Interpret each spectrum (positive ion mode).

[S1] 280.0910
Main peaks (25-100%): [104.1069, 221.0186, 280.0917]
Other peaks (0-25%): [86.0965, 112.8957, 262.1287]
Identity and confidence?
Best structure, with high confidence: Glycero-3-phosphocholine, C[N+](C)(C)CCOP(=O)([O-])OCC(O)CO (C8H20NO6P, [M+Na]+). Class: Glycerophospholipids. RT 0.2 min.
Possible structures for C8H20NO6P [M+Na]+ (probability): Glycero-3-phosphocholine, C[N+](C)(C)CCOP(=O)([O-])OCC(O)CO 0.97; none of these 0.03
Peaks: m/z 86.0965 C5H12N+; m/z 104.1069 C5H14NO+ choline; m/z 221.0186 C5H11NaO6P+ (loss of C3H9N); m/z 280.0917 precursor

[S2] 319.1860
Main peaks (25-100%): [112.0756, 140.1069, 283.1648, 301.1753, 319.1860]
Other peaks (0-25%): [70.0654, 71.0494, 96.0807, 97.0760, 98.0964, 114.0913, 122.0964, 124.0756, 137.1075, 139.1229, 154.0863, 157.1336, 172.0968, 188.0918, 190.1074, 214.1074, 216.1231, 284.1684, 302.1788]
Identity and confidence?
C14H27N2O6+; most likely C14H26N2O6 as [M+H]+. No structure assigned. RT 0.4 min.
Peaks: m/z 70.0654 C4H8N+; m/z 71.0494 C4H7O+; m/z 96.0807 C6H10N+; m/z 97.0760 C5H9N2+; m/z 98.0964 C6H12N+; m/z 112.0756 C6H10NO+; m/z 114.0913 C6H12NO+; m/z 122.0964 C8H12N+; m/z 124.0756 C7H10NO+; m/z 137.1075 C8H13N2+; m/z 139.1229 C8H15N2+; m/z 140.1069 C8H14NO+; m/z 154.0863 C8H12NO2+; m/z 157.1336 C8H17N2O+; m/z 172.0968 C8H14NO3+; m/z 188.0918 C8H14NO4+; m/z 190.1074 C8H16NO4+; m/z 214.1074 C10H16NO4+; m/z 283.1648 C14H23N2O4+ (loss of 2 H2O); m/z 301.1753 C14H25N2O5+ (loss of H2O); m/z 319.1860 precursor

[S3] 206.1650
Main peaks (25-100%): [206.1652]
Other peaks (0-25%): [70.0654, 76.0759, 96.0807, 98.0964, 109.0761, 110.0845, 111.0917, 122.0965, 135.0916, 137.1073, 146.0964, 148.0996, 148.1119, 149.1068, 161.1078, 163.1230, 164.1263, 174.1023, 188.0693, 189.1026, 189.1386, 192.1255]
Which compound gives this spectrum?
C12H20N3+; most likely C12H19N3 as [M+H]+. No structure assigned. RT 0.6 min.
Peaks: m/z 70.0654 C4H8N+; m/z 96.0807 C6H10N+; m/z 98.0964 C6H12N+; m/z 109.0761 C6H9N2+ (loss of C6H11N); m/z 111.0917 C6H11N2+ (loss of C6H9N); m/z 122.0965 C8H12N+ (loss of C4H8N2); m/z 135.0916 C8H11N2+ (loss of C4H9N); m/z 137.1073 C8H13N2+ (loss of C4H7N); m/z 146.0964 C10H12N+ (loss of C2H8N2); m/z 161.1078 C10H13N2+ (loss of C2H7N); m/z 163.1230 C10H15N2+ (loss of C2H5N); m/z 189.1386 C12H17N2+ (loss of NH3); m/z 206.1652 precursor

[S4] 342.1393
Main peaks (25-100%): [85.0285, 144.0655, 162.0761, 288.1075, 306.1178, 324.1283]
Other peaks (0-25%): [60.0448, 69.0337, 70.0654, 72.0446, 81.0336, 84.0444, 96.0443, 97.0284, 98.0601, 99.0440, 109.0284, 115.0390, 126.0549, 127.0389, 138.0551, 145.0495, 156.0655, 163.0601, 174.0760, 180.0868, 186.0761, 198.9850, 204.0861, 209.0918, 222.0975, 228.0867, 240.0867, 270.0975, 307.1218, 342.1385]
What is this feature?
C12H24NO10+; most likely C12H23NO10 as [M+H]+. No structure assigned. RT 0.3 min.
Peaks: m/z 60.0448 C2H6NO+; m/z 69.0337 C4H5O+; m/z 70.0654 C4H8N+; m/z 81.0336 C5H5O+; m/z 84.0444 C4H6NO+; m/z 85.0285 C4H5O2+; m/z 96.0443 C5H6NO+; m/z 97.0284 C5H5O2+; m/z 98.0601 C5H8NO+; m/z 99.0440 C5H7O2+; m/z 109.0284 C6H5O2+; m/z 126.0549 C6H8NO2+; m/z 127.0389 C6H7O3+; m/z 138.0551 C7H8NO2+; m/z 144.0655 C6H10NO3+; m/z 145.0495 C6H9O4+; m/z 156.0655 C7H10NO3+; m/z 162.0761 C6H12NO4+; m/z 163.0601 C6H11O5+; m/z 174.0760 C7H12NO4+; m/z 180.0868 C6H14NO5+; m/z 186.0761 C8H12NO4+; m/z 204.0861 C8H14NO5+; m/z 222.0975 C8H16NO6+; m/z 228.0867 C10H14NO5+; m/z 240.0867 C11H14NO5+; m/z 270.0975 C12H16NO6+ (loss of H8O4); m/z 288.1075 C12H18NO7+ (loss of 3 H2O); m/z 306.1178 C12H20NO8+ (loss of 2 H2O); m/z 324.1283 C12H22NO9+ (loss of H2O); m/z 342.1385 precursor

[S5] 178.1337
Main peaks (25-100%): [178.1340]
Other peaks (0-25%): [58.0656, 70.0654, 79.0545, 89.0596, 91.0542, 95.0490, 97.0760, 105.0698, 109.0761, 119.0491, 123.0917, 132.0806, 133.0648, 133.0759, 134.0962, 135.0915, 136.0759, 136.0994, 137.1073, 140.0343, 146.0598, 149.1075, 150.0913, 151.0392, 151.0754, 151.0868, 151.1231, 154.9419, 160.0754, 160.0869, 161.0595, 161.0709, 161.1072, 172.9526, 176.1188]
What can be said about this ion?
The ion is C10H16N3+. RT 0.5 min.
Peaks: m/z 58.0656 C3H8N+; m/z 70.0654 C4H8N+; m/z 79.0545 C6H7+ (loss of C4H9N3); m/z 91.0542 C7H7+ (loss of C3H9N3); m/z 97.0760 C5H9N2+ (loss of C5H7N); m/z 105.0698 C8H9+ (loss of C2H7N3); m/z 109.0761 C6H9N2+ (loss of C4H7N); m/z 123.0917 C7H11N2+ (loss of C3H5N); m/z 132.0806 C9H10N+ (loss of CH6N2); m/z 133.0759 C8H9N2+ (loss of C2H7N); m/z 134.0962 C9H12N+ (loss of CH4N2); m/z 135.0915 C8H11N2+ (loss of C2H5N); m/z 137.1073 C8H13N2+ (loss of C2H3N); m/z 149.1075 C9H13N2+ (loss of CH3N); m/z 151.1231 C9H15N2+ (loss of HCN); m/z 161.1072 C10H13N2+ (loss of NH3); m/z 178.1340 precursor

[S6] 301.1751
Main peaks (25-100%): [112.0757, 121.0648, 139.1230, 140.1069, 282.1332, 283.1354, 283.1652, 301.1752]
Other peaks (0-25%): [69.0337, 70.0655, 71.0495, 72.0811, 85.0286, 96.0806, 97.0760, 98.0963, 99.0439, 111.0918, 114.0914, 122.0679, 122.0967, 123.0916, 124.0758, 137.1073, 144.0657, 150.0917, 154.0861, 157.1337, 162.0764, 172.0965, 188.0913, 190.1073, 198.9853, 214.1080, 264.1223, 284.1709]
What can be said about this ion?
Tentative composition C14H25N2O5+. Possibly an in-source product of S2. RT 0.4 min.
Peaks: m/z 69.0337 C4H5O+; m/z 70.0655 C4H8N+; m/z 71.0495 C4H7O+; m/z 72.0811 C4H10N+; m/z 85.0286 C4H5O2+; m/z 96.0806 C6H10N+; m/z 97.0760 C5H9N2+; m/z 98.0963 C6H12N+; m/z 99.0439 C5H7O2+; m/z 111.0918 C6H11N2+; m/z 112.0757 C6H10NO+; m/z 114.0914 C6H12NO+; m/z 121.0648 C8H9O+; m/z 122.0967 C8H12N+; m/z 123.0916 C7H11N2+; m/z 124.0758 C7H10NO+; m/z 137.1073 C8H13N2+; m/z 139.1230 C8H15N2+; m/z 140.1069 C8H14NO+; m/z 144.0657 C6H10NO3+; m/z 150.0917 C9H12NO+; m/z 154.0861 C8H12NO2+; m/z 157.1337 C8H17N2O+; m/z 162.0764 C6H12NO4+; m/z 172.0965 C8H14NO3+; m/z 188.0913 C8H14NO4+; m/z 190.1073 C8H16NO4+; m/z 214.1080 C10H16NO4+ (loss of C4H9NO); m/z 283.1652 C14H23N2O4+ (loss of H2O); m/z 301.1752 precursor

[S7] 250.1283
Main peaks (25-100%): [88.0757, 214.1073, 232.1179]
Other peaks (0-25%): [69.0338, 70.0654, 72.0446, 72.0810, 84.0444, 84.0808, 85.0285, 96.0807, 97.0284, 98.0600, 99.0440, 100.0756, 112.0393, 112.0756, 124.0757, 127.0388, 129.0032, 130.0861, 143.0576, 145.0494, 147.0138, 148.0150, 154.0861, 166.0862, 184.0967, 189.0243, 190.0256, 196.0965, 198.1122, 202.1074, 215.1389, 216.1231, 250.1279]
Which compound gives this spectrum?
C10H20NO6+; most likely C10H19NO6 as [M+H]+. No structure assigned. Class: Organooxygen compounds. RT 0.3 min.
Possible structures for C10H19NO6 [M+H]+ (probability): CC(=O)C(C)NC(C=O)C(O)C(O)C(O)CO (in silico) 0.15; none of these 0.85
Peaks: m/z 69.0338 C4H5O+; m/z 70.0654 C4H8N+; m/z 72.0810 C4H10N+; m/z 84.0808 C5H10N+; m/z 85.0285 C4H5O2+; m/z 88.0757 C4H10NO+; m/z 96.0807 C6H10N+; m/z 97.0284 C5H5O2+; m/z 98.0600 C5H8NO+; m/z 100.0756 C5H10NO+; m/z 112.0756 C6H10NO+; m/z 124.0757 C7H10NO+; m/z 127.0388 C6H7O3+; m/z 130.0861 C6H12NO2+; m/z 145.0494 C6H9O4+; m/z 154.0861 C8H12NO2+ (loss of C2H8O4); m/z 166.0862 C9H12NO2+ (loss of CH8O4); m/z 184.0967 C9H14NO3+ (loss of CH6O3); m/z 214.1073 C10H16NO4+ (loss of 2 H2O); m/z 232.1179 C10H18NO5+ (loss of H2O); m/z 250.1279 precursor

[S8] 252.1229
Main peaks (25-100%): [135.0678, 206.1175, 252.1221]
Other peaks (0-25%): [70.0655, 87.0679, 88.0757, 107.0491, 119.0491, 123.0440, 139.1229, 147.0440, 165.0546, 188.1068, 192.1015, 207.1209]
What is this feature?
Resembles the [M+H]+ spectrum of a known compound (CC(CO)NC(Cc1ccc(O)cc1)C(=O)O, m/z 240.1230); the precursor differs by +C. 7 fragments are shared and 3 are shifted. That gives C13H17NO4 ([M+H]+). The scaffold is a hypothesis. RT 0.4 min.
Peaks: m/z 88.0757 C4H10NO+; m/z 119.0491 C8H7O+; m/z 123.0440 C7H7O2+; m/z 135.0678 C8H9NO+•; m/z 147.0440 C9H7O2+; m/z 165.0546 C9H9O3+ (loss of C4H9NO); m/z 188.1068 C12H14NO+ (loss of CH2O2 + H2O); m/z 206.1175 C12H16NO2+ (loss of CH2O2); m/z 252.1221 precursor

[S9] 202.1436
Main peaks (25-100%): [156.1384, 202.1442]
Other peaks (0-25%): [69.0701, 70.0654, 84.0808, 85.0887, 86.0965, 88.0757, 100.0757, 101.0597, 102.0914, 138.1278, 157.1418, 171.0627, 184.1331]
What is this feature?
C10H20NO3+; most likely C10H19NO3 as [M+H]+. No structure assigned. Class: Carboxylic acids and derivatives. RT 0.5 min.
Possible structures for C10H19NO3 [M+H]+ (probability): CC(=O)C(C)NC(CC(C)C)C(=O)O (in silico) 0.08; CCC(C)C(NC(C)C(C)=O)C(=O)O (in silico) 0.07; none of these 0.85
Peaks: m/z 69.0701 C5H9+; m/z 70.0654 C4H8N+; m/z 86.0965 C5H12N+; m/z 88.0757 C4H10NO+; m/z 100.0757 C5H10NO+; m/z 101.0597 C5H9O2+; m/z 102.0914 C5H12NO+; m/z 138.1278 C9H16N+ (loss of CH2O2 + H2O); m/z 156.1384 C9H18NO+ (loss of CH2O2); m/z 184.1331 C10H18NO2+ (loss of H2O); m/z 202.1442 precursor

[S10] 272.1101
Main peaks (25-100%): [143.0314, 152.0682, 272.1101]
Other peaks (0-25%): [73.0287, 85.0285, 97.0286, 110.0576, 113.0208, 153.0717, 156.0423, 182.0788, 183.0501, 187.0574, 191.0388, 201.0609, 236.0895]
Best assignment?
C10H19NNaO6+; most likely C10H19NO6 as [M+Na]+. No structure assigned. Class: Organooxygen compounds. RT 0.3 min.
Possible structures for C10H19NO6 [M+Na]+ (probability): CC(=O)C(C)NC(C=O)C(O)C(O)C(O)CO (in silico) 0.12; CC(C)C(=O)NC(C=O)C(O)C(O)C(O)CO 0.08; CCCC(=O)NC(C=O)C(O)C(O)C(O)CO 0.04; none of these 0.76
Peaks: m/z 85.0285 C4H5O2+; m/z 110.0576 C4H9NNaO+; m/z 143.0314 C4H8NaO4+; m/z 152.0682 C6H11NNaO2+; m/z 182.0788 C7H13NNaO3+ (loss of C3H6O3); m/z 272.1101 precursor

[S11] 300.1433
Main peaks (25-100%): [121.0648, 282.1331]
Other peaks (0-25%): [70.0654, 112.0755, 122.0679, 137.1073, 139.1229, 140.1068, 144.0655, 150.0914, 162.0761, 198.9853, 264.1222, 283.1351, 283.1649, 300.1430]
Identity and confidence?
C14H22NO6+; most likely C14H21NO6 as [M+H]+. No structure assigned. RT 0.4 min.
Possible structures for C14H21NO6 [M+H]+ (probability): Oc1ccc(CCNCC2(O)OCC(O)C(O)C2O)cc1 (in silico) 0.06; OCC1OC(O)(CNCCc2ccc(O)cc2)C(O)C1O (in silico) 0.05; none of these 0.89
Peaks: m/z 112.0755 C6H10NO+; m/z 121.0648 C8H9O+; m/z 140.1068 C8H14NO+; m/z 144.0655 C6H10NO3+; m/z 150.0914 C9H12NO+; m/z 162.0761 C6H12NO4+; m/z 264.1222 C14H18NO4+ (loss of 2 H2O); m/z 282.1331 C14H20NO5+ (loss of H2O); m/z 300.1430 precursor

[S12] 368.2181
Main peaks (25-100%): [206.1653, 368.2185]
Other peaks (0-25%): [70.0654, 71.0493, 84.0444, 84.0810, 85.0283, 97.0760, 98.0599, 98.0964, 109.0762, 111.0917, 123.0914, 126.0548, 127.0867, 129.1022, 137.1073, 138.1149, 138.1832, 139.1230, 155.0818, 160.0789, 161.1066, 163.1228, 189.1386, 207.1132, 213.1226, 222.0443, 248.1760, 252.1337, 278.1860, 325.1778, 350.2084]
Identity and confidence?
Tentative composition C18H30N3O5+. RT 0.5 min.
Peaks: m/z 70.0654 C4H8N+; m/z 84.0810 C5H10N+; m/z 97.0760 C5H9N2+; m/z 109.0762 C6H9N2+; m/z 111.0917 C6H11N2+; m/z 126.0548 C6H8NO2+; m/z 127.0867 C6H11N2O+; m/z 137.1073 C8H13N2+; m/z 139.1230 C8H15N2+; m/z 155.0818 C7H11N2O2+; m/z 163.1228 C10H15N2+; m/z 189.1386 C12H17N2+; m/z 206.1653 C12H20N3+; m/z 207.1132 C11H15N2O2+; m/z 213.1226 C10H17N2O3+; m/z 278.1860 C15H24N3O2+ (loss of C3H6O3); m/z 350.2084 C18H28N3O4+ (loss of H2O); m/z 368.2185 precursor

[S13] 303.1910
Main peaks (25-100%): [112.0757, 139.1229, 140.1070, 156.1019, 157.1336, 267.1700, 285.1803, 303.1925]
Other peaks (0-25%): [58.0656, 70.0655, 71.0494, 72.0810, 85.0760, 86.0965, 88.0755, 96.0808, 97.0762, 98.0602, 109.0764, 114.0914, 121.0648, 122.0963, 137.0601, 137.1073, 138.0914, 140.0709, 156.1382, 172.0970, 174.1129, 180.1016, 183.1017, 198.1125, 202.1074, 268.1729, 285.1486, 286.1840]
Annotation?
Best formula C14H26N2O5 as [M+H]+; not identified further. RT 0.6 min.
Peaks: m/z 58.0656 C3H8N+; m/z 70.0655 C4H8N+; m/z 71.0494 C4H7O+; m/z 72.0810 C4H10N+; m/z 85.0760 C4H9N2+; m/z 86.0965 C5H12N+; m/z 88.0755 C4H10NO+; m/z 96.0808 C6H10N+; m/z 97.0762 C5H9N2+; m/z 98.0602 C5H8NO+; m/z 109.0764 C6H9N2+; m/z 112.0757 C6H10NO+; m/z 114.0914 C6H12NO+; m/z 121.0648 C8H9O+; m/z 122.0963 C8H12N+; m/z 137.0601 C8H9O2+; m/z 137.1073 C8H13N2+; m/z 138.0914 C8H12NO+; m/z 139.1229 C8H15N2+; m/z 140.0709 C7H10NO2+; m/z 140.1070 C8H14NO+; m/z 156.1019 C8H14NO2+; m/z 156.1382 C9H18NO+; m/z 157.1336 C8H17N2O+; m/z 172.0970 C8H14NO3+; m/z 174.1129 C8H16NO3+; m/z 183.1017 C10H15O3+; m/z 198.1125 C10H16NO3+; m/z 202.1074 C9H16NO4+; m/z 267.1700 C14H23N2O3+ (loss of 2 H2O); m/z 285.1803 C14H25N2O4+ (loss of H2O); m/z 303.1925 precursor

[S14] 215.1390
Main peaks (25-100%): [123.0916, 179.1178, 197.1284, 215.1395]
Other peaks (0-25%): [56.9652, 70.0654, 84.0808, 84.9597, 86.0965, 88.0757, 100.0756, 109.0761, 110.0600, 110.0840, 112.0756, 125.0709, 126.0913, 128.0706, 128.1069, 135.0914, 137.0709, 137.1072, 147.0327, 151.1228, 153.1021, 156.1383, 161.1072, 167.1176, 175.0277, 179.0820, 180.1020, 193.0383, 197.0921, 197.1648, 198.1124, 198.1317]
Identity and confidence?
C10H19N2O3+; most likely C10H18N2O3 as [M+H]+. No structure assigned. RT 0.4 min.
Possible structures for C10H18N2O3 [M+H]+ (probability): Dethiobiotin, CC1NC(=O)NC1CCCCCC(=O)O 0.17; none of these 0.83
Peaks: m/z 70.0654 C4H8N+; m/z 84.0808 C5H10N+; m/z 86.0965 C5H12N+; m/z 88.0757 C4H10NO+; m/z 100.0756 C5H10NO+; m/z 109.0761 C6H9N2+; m/z 110.0600 C6H8NO+; m/z 112.0756 C6H10NO+; m/z 123.0916 C7H11N2+ (loss of C3H8O3); m/z 125.0709 C6H9N2O+ (loss of C4H10O2); m/z 126.0913 C7H12NO+ (loss of C3H7NO2); m/z 128.1069 C7H14NO+ (loss of C3H5NO2); m/z 135.0914 C8H11N2+ (loss of C2H8O3); m/z 137.0709 C7H9N2O+ (loss of C3H10O2); m/z 137.1072 C8H13N2+ (loss of C2H6O3); m/z 151.1228 C9H15N2+ (loss of CH2O2 + H2O); m/z 153.1021 C8H13N2O+ (loss of C2H6O2); m/z 161.1072 C10H13N2+ (loss of 3 H2O); m/z 167.1176 C9H15N2O+ (loss of CH4O2); m/z 179.1178 C10H15N2O+ (loss of 2 H2O); m/z 180.1020 C10H14NO2+ (loss of H2O + NH3); m/z 197.1284 C10H17N2O2+ (loss of H2O); m/z 198.1124 C10H16NO3+ (loss of NH3); m/z 215.1395 precursor

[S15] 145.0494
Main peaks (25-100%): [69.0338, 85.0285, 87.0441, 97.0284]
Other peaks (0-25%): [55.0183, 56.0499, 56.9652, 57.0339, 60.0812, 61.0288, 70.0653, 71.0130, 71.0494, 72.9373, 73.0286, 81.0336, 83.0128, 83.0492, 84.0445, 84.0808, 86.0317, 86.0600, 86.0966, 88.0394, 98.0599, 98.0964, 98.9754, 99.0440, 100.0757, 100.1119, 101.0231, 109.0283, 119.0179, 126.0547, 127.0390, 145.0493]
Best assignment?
The ion is C6H9O4+. RT 0.4 min.
Peaks: m/z 55.0183 C3H3O+ (loss of C3H6O3); m/z 57.0339 C3H5O+ (loss of C3H4O3); m/z 61.0288 C2H5O2+ (loss of C4H4O2); m/z 69.0338 C4H5O+ (loss of C2H4O3); m/z 71.0130 C3H3O2+ (loss of C3H6O2); m/z 71.0494 C4H7O+ (loss of C2H2O3); m/z 73.0286 C3H5O2+ (loss of C3H4O2); m/z 81.0336 C5H5O+ (loss of CH2O2 + H2O); m/z 83.0128 C4H3O2+ (loss of C2H6O2); m/z 83.0492 C5H7O+ (loss of CH2O3); m/z 85.0285 C4H5O2+ (loss of C2H4O2); m/z 87.0441 C4H7O2+ (loss of C2H2O2); m/z 97.0284 C5H5O2+ (loss of CH4O2); m/z 99.0440 C5H7O2+ (loss of CH2O2); m/z 101.0231 C4H5O3+ (loss of C2H4O); m/z 109.0283 C6H5O2+ (loss of 2 H2O); m/z 127.0390 C6H7O3+ (loss of H2O); m/z 145.0493 precursor

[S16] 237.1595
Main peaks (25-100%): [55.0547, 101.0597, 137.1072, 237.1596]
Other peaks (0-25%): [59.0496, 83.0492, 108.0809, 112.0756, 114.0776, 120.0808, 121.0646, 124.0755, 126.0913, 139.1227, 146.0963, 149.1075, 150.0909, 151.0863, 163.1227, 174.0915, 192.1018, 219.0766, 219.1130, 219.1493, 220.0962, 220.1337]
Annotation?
The ion is C13H21N2O2+. RT 0.5 min.
Peaks: m/z 55.0547 C4H7+; m/z 59.0496 C3H7O+; m/z 83.0492 C5H7O+; m/z 101.0597 C5H9O2+; m/z 112.0756 C6H10NO+; m/z 121.0646 C8H9O+; m/z 124.0755 C7H10NO+; m/z 126.0913 C7H12NO+; m/z 137.1072 C8H13N2+; m/z 139.1227 C8H15N2+ (loss of C5H6O2); m/z 149.1075 C9H13N2+ (loss of C4H8O2); m/z 192.1018 C11H14NO2+ (loss of C2H7N); m/z 219.1493 C13H19N2O+ (loss of H2O); m/z 220.1337 C13H18NO2+ (loss of NH3); m/z 237.1596 precursor

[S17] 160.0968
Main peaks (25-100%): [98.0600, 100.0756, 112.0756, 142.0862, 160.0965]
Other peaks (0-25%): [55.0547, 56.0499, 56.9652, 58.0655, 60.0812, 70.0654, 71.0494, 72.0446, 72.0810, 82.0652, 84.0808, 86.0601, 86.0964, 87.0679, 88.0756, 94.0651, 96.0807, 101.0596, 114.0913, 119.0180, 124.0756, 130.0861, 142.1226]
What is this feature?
The ion is C7H14NO3+. RT 0.4 min.
Peaks: m/z 55.0547 C4H7+; m/z 58.0655 C3H8N+; m/z 60.0812 C3H10N+; m/z 70.0654 C4H8N+ (loss of C3H6O3); m/z 71.0494 C4H7O+ (loss of C3H7NO2); m/z 72.0446 C3H6NO+ (loss of C4H8O2); m/z 72.0810 C4H10N+ (loss of C3H4O3); m/z 82.0652 C5H8N+ (loss of C2H6O3); m/z 84.0808 C5H10N+ (loss of C2H4O3); m/z 86.0601 C4H8NO+ (loss of C3H6O2); m/z 86.0964 C5H12N+ (loss of C2H2O3); m/z 88.0756 C4H10NO+ (loss of C3H4O2); m/z 94.0651 C6H8N+ (loss of CH6O3); m/z 96.0807 C6H10N+ (loss of CH2O2 + H2O); m/z 98.0600 C5H8NO+ (loss of C2H6O2); m/z 100.0756 C5H10NO+ (loss of C2H4O2); m/z 101.0596 C5H9O2+ (loss of C2H5NO); m/z 112.0756 C6H10NO+ (loss of CH4O2); m/z 114.0913 C6H12NO+ (loss of CH2O2); m/z 124.0756 C7H10NO+ (loss of 2 H2O); m/z 130.0861 C6H12NO2+ (loss of CH2O); m/z 142.0862 C7H12NO2+ (loss of H2O); m/z 160.0965 precursor

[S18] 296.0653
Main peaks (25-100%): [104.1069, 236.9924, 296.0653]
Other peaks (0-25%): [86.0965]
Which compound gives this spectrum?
Best structure, with high confidence: Glycero-3-phosphocholine, C[N+](C)(C)CCOP(=O)([O-])OCC(O)CO (C8H20NO6P, [M+K]+). Class: Glycerophospholipids. RT 0.3 min.
Possible structures for C8H20NO6P [M+K]+ (probability): Glycero-3-phosphocholine, C[N+](C)(C)CCOP(=O)([O-])OCC(O)CO 0.95; none of these 0.05
Peaks: m/z 86.0965 C5H12N+; m/z 104.1069 C5H14NO+ choline; m/z 236.9924 C5H11KO6P+ (loss of C3H9N); m/z 296.0653 precursor

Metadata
Organism: Homo sapiens
Acquired on: Q Exactive
Study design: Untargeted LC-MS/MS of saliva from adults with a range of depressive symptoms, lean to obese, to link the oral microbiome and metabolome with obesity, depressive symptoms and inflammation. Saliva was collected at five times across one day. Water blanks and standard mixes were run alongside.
Material: saliva
Time: 19:00 h
Extract: 80% methanol
Study: SEED - Saliva Dataset
